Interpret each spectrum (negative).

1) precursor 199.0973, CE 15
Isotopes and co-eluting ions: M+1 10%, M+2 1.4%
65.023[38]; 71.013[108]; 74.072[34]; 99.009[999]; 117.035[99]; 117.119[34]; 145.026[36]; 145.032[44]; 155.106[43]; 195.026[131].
C10H15O4-; most likely C10H16O4 as [M-H]-. No structure assigned. Confidence 0.97. Eluted at 6.0 min.
Peak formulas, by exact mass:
m/z 71.013 C3H3O2-
m/z 99.009 C4H3O3-
m/z 117.035 C8H5O- (loss of C2H10O3)

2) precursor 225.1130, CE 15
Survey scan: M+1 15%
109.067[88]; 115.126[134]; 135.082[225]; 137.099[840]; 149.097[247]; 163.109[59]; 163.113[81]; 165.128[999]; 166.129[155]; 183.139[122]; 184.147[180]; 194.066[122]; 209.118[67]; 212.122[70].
Ion formula C12H17O4-; adduct and structure open. Confidence 0.97. Eluted at 6.9 min.
Peak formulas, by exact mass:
m/z 109.067 C7H9O-
m/z 135.082 C9H11O- (loss of C3H6O3)
m/z 137.099 C9H13O- (loss of C3H4O3)
m/z 149.097 C10H13O- (loss of C2H4O3)
m/z 163.113 C11H15O- (loss of CH2O3)

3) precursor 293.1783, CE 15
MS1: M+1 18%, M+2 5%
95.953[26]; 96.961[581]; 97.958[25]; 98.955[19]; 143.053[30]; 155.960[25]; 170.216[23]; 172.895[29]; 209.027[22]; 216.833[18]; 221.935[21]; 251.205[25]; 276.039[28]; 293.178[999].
C14H29O4S-; most likely C14H30O4S as [M-H]-. No structure assigned. Confidence 0.93. Eluted at 8.1 min.
Structure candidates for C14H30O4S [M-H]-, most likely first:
Myristyl sulfate, CCCCCCCCCCCCCCOS(=O)(=O)O 9%
sodium-tetradecyl-sulfate, CCCCC(CC)CCC(CC(C)C)OS(=O)(=O)O 6%
none of these 85%
Peak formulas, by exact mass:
m/z 96.961 HO4S-
m/z 143.053 C7H11OS-
m/z 293.178 precursor

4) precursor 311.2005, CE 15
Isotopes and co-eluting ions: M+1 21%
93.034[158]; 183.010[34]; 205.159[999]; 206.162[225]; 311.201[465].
C21H27O2-; most likely C21H28O2 as [M-H]-. No structure assigned. Likely class: Benzene and substituted derivatives. Confidence 0.98. Eluted at 9.3 min.
Structure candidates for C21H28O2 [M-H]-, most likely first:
CC(C)(C)c1cc(Cc2ccccc2O)c(O)c(C(C)(C)C)c1 (in silico) 14%
2,6-ditert-butyl-4-[(2-hydroxyphenyl)methyl]phenol, CC(C)(C)c1cc(Cc2ccccc2O)cc(C(C)(C)C)c1O 9%
none of these 77%
Peak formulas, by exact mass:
m/z 93.034 C6H5O-
m/z 205.159 C14H21O-

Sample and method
Acquired on: Waters SYNAPT G2-S
